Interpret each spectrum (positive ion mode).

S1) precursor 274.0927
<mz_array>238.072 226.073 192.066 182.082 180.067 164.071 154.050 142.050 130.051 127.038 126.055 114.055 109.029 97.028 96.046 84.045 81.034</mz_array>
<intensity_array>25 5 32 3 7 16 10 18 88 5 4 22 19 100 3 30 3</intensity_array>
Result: Composition C11H16NO7+; not identified further. Estimated probability 0.99. Eluted at 1.2 min.
Chance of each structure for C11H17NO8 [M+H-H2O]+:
- N-Fructosyl pyroglutamate, O=C(O)C1CCC(=O)N1CC1(O)OC(CO)C(O)C1O: 0.12
- O=C(O)C1CCC(=O)N1CC1(O)OCC(O)C(O)C1O: 0.07
- O=C(CN1C(=O)CCC1C(=O)O)C(O)C(O)C(O)CO: 0.04
- other: 0.77

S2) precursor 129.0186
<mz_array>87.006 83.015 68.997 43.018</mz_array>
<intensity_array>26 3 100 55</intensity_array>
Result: Composition C5H5O4+; not identified further. Estimated probability 0.91. Eluted at 1.3 min.
Chance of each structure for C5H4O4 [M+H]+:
- 4,5-dihydroxypyran-2-one, O=c1cc(O)c(O)co1: 0.17
- O=c1cc(O)oc(O)c1 (in silico): 0.16
- 2-methylidene-1,3-dioxane-4,6-dione, C=C1OC(=O)CC(=O)O1: 0.04
- other: 0.63

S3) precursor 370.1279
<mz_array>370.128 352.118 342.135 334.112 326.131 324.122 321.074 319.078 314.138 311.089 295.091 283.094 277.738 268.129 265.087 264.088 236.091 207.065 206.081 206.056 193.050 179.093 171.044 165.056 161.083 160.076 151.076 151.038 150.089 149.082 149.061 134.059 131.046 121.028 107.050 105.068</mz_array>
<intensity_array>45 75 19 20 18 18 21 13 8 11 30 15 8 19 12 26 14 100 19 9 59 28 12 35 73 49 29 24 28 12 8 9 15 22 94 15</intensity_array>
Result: Ion C20H20NO6+, likely [M+H]+ of C20H19NO6; structure open. Estimated probability 0.88. Eluted at 4.6 min.

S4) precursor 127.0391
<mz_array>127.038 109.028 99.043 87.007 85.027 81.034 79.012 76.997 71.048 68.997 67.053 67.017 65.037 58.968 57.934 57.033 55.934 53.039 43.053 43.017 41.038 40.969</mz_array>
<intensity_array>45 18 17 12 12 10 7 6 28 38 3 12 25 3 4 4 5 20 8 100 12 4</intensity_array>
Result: Composition C6H7O3+; not identified further. Likely class: Pyrans. Estimated probability 0.99. Eluted at 2.3 min.

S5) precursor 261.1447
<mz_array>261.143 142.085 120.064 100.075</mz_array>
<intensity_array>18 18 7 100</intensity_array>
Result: Ion C11H21N2O5+, likely [M+H]+ of C11H20N2O5; structure open. Estimated probability 0.96. Eluted at 2.0 min.
Chance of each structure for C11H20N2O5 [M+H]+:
- CC(=O)NCCCCC(=O)NC(C(=O)O)C(C)O (in silico): 0.21
- other: 0.79

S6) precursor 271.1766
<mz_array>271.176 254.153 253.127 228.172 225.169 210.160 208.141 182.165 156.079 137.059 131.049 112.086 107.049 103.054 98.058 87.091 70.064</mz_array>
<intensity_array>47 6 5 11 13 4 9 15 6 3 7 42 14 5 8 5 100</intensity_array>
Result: Ion C12H23N4O3+, likely [M+H]+ of C12H22N4O3; structure open. Estimated probability 0.88. Eluted at 2.3 min.

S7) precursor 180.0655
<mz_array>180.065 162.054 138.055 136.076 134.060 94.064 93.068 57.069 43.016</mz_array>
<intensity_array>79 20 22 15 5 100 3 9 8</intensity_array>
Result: Neutral formula C9H9NO3 ([M+H]+); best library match 4-Acetamidobenzoic acid, SMILES O=C(O)c1ccc(NC(C)=O)cc1. Eluted at 2.6 min.

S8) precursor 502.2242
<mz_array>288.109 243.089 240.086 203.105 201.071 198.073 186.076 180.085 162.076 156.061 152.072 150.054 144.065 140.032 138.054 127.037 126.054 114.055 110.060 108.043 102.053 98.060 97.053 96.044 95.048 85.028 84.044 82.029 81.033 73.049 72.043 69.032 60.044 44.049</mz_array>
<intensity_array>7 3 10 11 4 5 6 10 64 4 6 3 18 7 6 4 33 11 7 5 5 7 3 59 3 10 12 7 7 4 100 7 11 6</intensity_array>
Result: Ion C18H36N3O13+, likely [M+H]+ of C18H35N3O13; structure open. Likely class: Organooxygen compounds. Estimated probability 0.96. Eluted at 1.0 min.
Chance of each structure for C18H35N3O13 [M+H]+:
- Glucosaminide, NC1C(OC2C(CO)OC(OC3C(CO)OC(O)C(N)C3O)C(N)C2O)OC(CO)C(O)C1O: 0.11
- Chitintriose, NC(C=O)C(O)C(OC1OC(CO)C(OC2OC(CO)C(O)C(O)C2N)C(O)C1N)C(O)CO: 0.07
- other: 0.82

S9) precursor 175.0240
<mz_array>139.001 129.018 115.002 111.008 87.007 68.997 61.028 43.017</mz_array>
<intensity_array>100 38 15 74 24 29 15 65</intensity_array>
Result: Ion C6H7O6+, likely [M+H]+ of C6H6O6; structure open. Estimated probability 0.90. Eluted at 1.3 min.

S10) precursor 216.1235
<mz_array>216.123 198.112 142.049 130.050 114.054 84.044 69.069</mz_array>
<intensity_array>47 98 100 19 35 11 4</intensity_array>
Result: Ion C10H18NO4+, likely [M+H]+ of C10H17NO4; structure open. Estimated probability 0.99. Eluted at 1.9 min.
Chance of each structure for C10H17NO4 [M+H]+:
- CC(C)(O)CCN1C(=O)CCC1C(=O)O: 0.24
- 1-(5-hydroxypentyl)-5-oxopyrrolidine-2-carboxylic acid, O=C(O)C1CCC(=O)N1CCCCCO: 0.06
- other: 0.70

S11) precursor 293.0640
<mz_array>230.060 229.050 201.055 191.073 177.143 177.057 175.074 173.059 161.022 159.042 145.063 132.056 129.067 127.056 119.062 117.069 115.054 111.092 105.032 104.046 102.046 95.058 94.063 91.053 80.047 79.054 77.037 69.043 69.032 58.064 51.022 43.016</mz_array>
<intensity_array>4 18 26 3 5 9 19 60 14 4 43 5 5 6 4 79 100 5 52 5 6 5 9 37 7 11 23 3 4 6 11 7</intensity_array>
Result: Ion C14H13O7+, likely [M+H]+ of C14H12O7; structure open. Estimated probability 0.95. Eluted at 2.1 min.

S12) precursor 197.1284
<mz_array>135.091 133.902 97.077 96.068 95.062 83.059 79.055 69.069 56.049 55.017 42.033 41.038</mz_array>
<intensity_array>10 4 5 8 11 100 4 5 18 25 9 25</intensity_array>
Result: Ion C10H17N2O2+, likely [M+H]+ of C10H16N2O2; structure open. Likely class: Carboxylic acids and derivatives. Estimated probability 0.94. Eluted at 2.2 min.

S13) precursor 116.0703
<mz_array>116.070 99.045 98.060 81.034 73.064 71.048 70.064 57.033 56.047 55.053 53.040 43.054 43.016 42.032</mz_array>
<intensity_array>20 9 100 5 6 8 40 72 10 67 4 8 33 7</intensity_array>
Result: Composition C5H10NO2+; not identified further. Estimated probability 0.92. Eluted at 1.3 min.

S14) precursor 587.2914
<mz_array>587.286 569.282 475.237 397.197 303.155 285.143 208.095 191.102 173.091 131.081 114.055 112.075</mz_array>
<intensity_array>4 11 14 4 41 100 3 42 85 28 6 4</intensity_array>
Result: Ion C26H43N4O11+, likely [M+H]+ of C26H42N4O11; structure open. Estimated probability 0.96. Eluted at 3.1 min.
Chance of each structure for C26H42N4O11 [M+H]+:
- CC(=O)NC(CCCN(O)C(=O)C=C(C)CCOC(=O)C(CCCN(O)C(=O)C=C(C)CCO)NC(C)=O)C(=O)O (in silico): 0.22
- other: 0.78

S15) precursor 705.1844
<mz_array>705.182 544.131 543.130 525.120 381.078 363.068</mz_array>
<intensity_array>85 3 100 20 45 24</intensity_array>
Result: Ion C27H38NaO20+, likely [M+Na]+ of C27H38O20; structure open. Estimated probability 0.96. Eluted at 1.2 min.

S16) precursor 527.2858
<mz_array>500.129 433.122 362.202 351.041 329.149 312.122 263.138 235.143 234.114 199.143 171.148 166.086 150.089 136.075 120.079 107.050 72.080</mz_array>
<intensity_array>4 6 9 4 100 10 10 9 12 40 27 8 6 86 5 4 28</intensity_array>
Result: Ion C28H39N4O6+, likely [M+H]+ of C28H38N4O6; structure open. Likely class: Polypeptides. Estimated probability 0.98. Eluted at 4.2 min.
Chance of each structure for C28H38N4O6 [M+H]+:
- CC(C)C(N)C(=O)NC(C(=O)NC(Cc1ccc(O)cc1)C(=O)NC(Cc1ccccc1)C(=O)O)C(C)C (in silico): 0.20
- other: 0.80

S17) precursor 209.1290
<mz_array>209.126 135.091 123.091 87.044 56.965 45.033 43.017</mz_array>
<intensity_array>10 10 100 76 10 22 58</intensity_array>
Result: Composition C11H17N2O2+; not identified further. Estimated probability 0.99. Eluted at 1.5 min.
Chance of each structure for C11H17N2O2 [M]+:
- CC(=O)OCC[n+]1ccc(N(C)C)cc1 (in silico): 0.13
- CN(C)c1cc[n+](CCCC(=O)O)cc1 (in silico): 0.03
- other: 0.84

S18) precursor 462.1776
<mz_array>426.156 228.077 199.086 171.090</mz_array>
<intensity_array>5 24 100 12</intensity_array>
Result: Ion C24H24N5O5+, likely [M+H]+ of C24H23N5O5; structure open. Likely class: Diazanaphthalenes. Estimated probability 0.96. Eluted at 4.2 min.
Chance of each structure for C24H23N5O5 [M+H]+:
- 3-hydroxyfumiquinazoline a, CC1NC2N(C1=O)c1ccccc1C2(O)CC1C(=O)NC(C)(O)c2nc3ccccc3c(=O)n21: 0.17
- other: 0.83

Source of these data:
Source: Penicillium atrosanguineum
Acquired on: 6545 Q-TOF LC/MS
Preparation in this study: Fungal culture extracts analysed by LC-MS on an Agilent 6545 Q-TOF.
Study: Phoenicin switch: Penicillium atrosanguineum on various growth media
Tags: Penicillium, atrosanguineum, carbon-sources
